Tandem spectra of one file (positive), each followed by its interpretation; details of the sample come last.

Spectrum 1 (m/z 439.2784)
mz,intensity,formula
439.2785,100,precursor
421.2679,7,C21H38N2NaO5+ (H2O lost)
353.2491,5,
352.2467,22,C18H35NNaO4+ (C3H5NO2 lost)
334.2360,3,C18H33NNaO3+
303.1547,3,C11H24N2NaO6+
173.0215,2,
165.0916,3,C10H13O2+
159.1171,3,C12H15+
155.0108,17,
128.0323,32,C3H7NNaO3+
121.1016,3,C9H13+
110.0215,3,C3H5NNaO2+
109.1016,4,C8H13+
98.9844,7,
97.1014,3,C7H13+
95.0857,7,C7H11+
93.0701,3,C7H9+
90.9768,4,
83.0858,3,C6H11+
81.0702,6,C6H9+
69.0703,5,C5H9+
ID: C21H40N2NaO6+; most likely C21H40N2O6 as [M+Na]+. No structure assigned. Observed at 5.1 min.

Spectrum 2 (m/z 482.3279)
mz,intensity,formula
482.3241,10,precursor
373.2745,15,C24H37O3+
356.2677,9,
355.2640,37,C24H35O2+
339.2684,11,C24H35O+
337.2534,23,C24H33O+
319.2429,10,C24H31+
310.2617,27,
309.2583,100,C23H33+
227.1799,10,C17H23+
215.1799,9,C16H23+
201.1647,12,C15H21+
161.1330,15,C12H17+
159.1173,12,C12H15+
149.1330,23,C11H17+
147.1172,15,C11H15+
145.1017,52,C11H13+
135.1175,10,C10H15+
110.0604,38,C6H8NO+
107.0859,13,C8H11+
95.0858,10,C7H11+
81.0702,13,C6H9+
ID: C30H44NO4+; most likely C30H43NO4 as [M+H]+. No structure assigned. Likely class: Steroids and steroid derivatives. Observed at 5.2 min.
Structure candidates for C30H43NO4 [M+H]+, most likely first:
CC(CCC(=O)Nc1ccccc1O)C1CCC2C3CCC4CC(O)CCC4(C)C3CC(=O)C12C (in silico): 7%
CC(CCC(=O)Nc1ccc(O)cc1)C1CCC2C3CCC4CC(O)CCC4(C)C3CC(=O)C12C (in silico): 6%
something else: 87%

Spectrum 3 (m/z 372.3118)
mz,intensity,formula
354.3015,35,C21H40NO3+ (H2O lost)
328.1918,27,
319.2646,24,C21H35O2+ (2 H2O + NH3 lost)
161.0605,19,
149.1332,17,C11H17+
135.1176,22,C10H15+
133.1018,16,C10H13+
131.0497,34,C9H7O+
121.1016,38,C9H13+
121.0656,20,C8H9O+
109.1018,28,C8H13+
107.0859,32,C8H11+
99.0444,24,C5H7O2+
97.1016,19,C7H13+
95.0858,68,C7H11+
93.0700,32,C7H9+
90.9768,44,
90.0552,100,C3H8NO2+
81.0703,62,C6H9+
72.0449,17,C3H6NO+
69.0705,23,C5H9+
67.0548,30,C5H7+
ID: Ion formula probably C21H42NO4+. Observed at 5.3 min.

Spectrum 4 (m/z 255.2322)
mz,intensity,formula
237.2218,37,C16H29O+ (H2O lost)
219.2112,72,C16H27+ (2 H2O lost)
163.1484,41,
149.1329,57,
139.1123,31,C9H15O+
135.1173,73,C10H15+
125.0965,28,C8H13O+
121.1016,62,C9H13+
109.1015,42,C8H13+
107.0858,43,C8H11+
97.1015,69,C7H13+
97.0651,30,C6H9O+
95.0857,67,C7H11+
93.0701,39,C7H9+
85.1015,40,C6H13+
83.0858,96,C6H11+
81.0702,74,C6H9+
71.0860,77,C5H11+
69.0703,94,C5H9+
67.0547,32,C5H7+
57.0705,100,C4H9+
55.0548,47,C4H7+
ID: Composition C16H31O2+; not identified further. Likely class: Fatty Acyls. Observed at 5.3 min.

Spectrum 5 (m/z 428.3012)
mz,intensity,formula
333.2434,25,C21H33O3+ (C2H9NO3 lost)
315.2323,39,C21H31O2+
233.1540,34,C15H21O2+
219.1385,88,C14H19O2+
193.1231,37,C12H17O2+
191.1439,20,C13H19O+
189.1281,63,C13H17O+
175.1124,27,C12H15O+
173.1331,27,C13H17+
149.0966,82,C10H13O+
147.1173,22,C11H15+
133.1016,23,C10H13+
131.0861,25,C10H11+
121.0652,21,C8H9O+
99.0807,55,C6H11O+
95.0857,25,C7H11+
95.0494,35,C6H7O+
83.0858,34,C6H11+
81.0702,31,C6H9+
81.0338,100,C5H5O+
71.0860,74,C5H11+
67.0547,20,C5H7+
ID: C23H42NO6+; most likely C23H38O6 as [M+NH4]+. No structure assigned. Observed at 5.3 min.

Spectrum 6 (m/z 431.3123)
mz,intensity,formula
414.3048,5,
413.3017,17,C22H41N2O5+ (H2O lost)
395.2911,9,C22H39N2O4+ (2 H2O lost)
327.2726,6,
326.2696,24,C19H36NO3+
299.2778,6,
298.2745,22,C18H36NO2+
280.2640,16,C18H34NO+
187.0721,5,C7H11N2O4+
163.0715,9,C5H11N2O4+
158.9642,4,
146.0645,6,
145.0612,100,C5H9N2O3+
135.1173,5,C10H15+
116.0346,14,C4H6NO3+
106.0502,52,C3H8NO3+
97.1014,6,C7H13+
95.0857,5,C7H11+
90.9768,6,
83.0858,4,C6H11+
81.0702,5,C6H9+
60.0449,15,C2H6NO+
ID: C22H43N2O6+; most likely C22H42N2O6 as [M+H]+. No structure assigned. Likely class: Carboxylic acids and derivatives. Observed at 5.3 min.
Structure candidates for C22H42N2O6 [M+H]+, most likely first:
N-3-hydroxy-13-methyl-hexadecanoyl glycyl-serine, CC(C)CCCCCCCCCCCC(O)CC(=O)NCC(=O)NC(CO)C(=O)O: 30%
CCCCCCCCCCCCCCC(O)CC(=O)NCC(=O)NC(CO)C(=O)O (in silico): 3%
CCCC(C)CCCCCCCCCC(O)CC(=O)NCC(=O)NC(CO)C(=O)O: 3%
something else: 64%

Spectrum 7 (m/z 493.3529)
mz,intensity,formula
440.3277,8,
439.3215,21,C29H43O3+ (3 H2O lost)
205.1233,24,C13H17O2+
203.1075,17,C13H15O2+
191.1077,6,C12H15O2+
177.0916,8,C11H13O2+
166.0949,9,
165.0915,100,C10H13O2+
149.1328,8,C11H17+
149.0965,10,C10H13O+
140.0687,8,
135.1174,7,C10H15+
123.1174,8,C9H15+
121.1015,8,C9H13+
119.0862,8,C9H11+
109.1016,12,C8H13+
107.0858,8,C8H11+
95.0858,20,C7H11+
83.0858,7,C6H11+
81.0702,20,C6H9+
69.0704,10,C5H9+
67.0547,6,C5H7+
ID: C29H49O6+; most likely C29H48O6 as [M+H]+. No structure assigned. Likely class: Prenol lipids. Observed at 5.4 min.

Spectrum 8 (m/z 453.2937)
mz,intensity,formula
453.2947,100,precursor
435.2847,5,C22H40N2NaO5+ (H2O lost)
367.2653,5,
366.2617,17,C19H37NNaO4+ (C3H5NO2 lost)
318.2111,15,
317.2070,86,C15H29N2O5+
165.0917,6,C10H13O2+
161.1327,6,C12H17+
159.1171,5,C12H15+
155.0108,17,
147.1176,6,C11H15+
135.1175,7,C10H15+
128.0323,26,C3H7NNaO3+
109.1016,7,C8H13+
107.0859,5,C8H11+
105.0702,5,C8H9+
98.9845,10,
95.0859,7,C7H11+
91.8873,5,
81.0702,8,C6H9+
69.0703,6,C5H9+
57.0705,5,C4H9+
ID: C22H42N2NaO6+; most likely C22H42N2O6 as [M+Na]+. No structure assigned. Observed at 5.4 min.
Structure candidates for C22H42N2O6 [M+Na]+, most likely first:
N-3-hydroxy-13-methyl-hexadecanoyl glycyl-serine, CC(C)CCCCCCCCCCCC(O)CC(=O)NCC(=O)NC(CO)C(=O)O: 5%
CCCCCCCCCCCCCCCC(=O)NC(CO)C(=O)NC(CO)C(=O)O (in silico): 4%
CCCC(C)CCCCCCCCCC(O)CC(=O)NCC(=O)NC(CO)C(=O)O: 3%
something else: 88%

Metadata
Species: Homo sapiens
Mass spectrometer: Q Exactive
Preparation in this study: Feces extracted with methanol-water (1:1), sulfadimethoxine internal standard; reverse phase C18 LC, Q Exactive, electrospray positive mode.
Sample metadata: method: Q Exactive, C18 reverse phase, positive mode; extract: methanol-water (1:1); material form: lyophilized; material: feces; treatment: omnivore diet
Project: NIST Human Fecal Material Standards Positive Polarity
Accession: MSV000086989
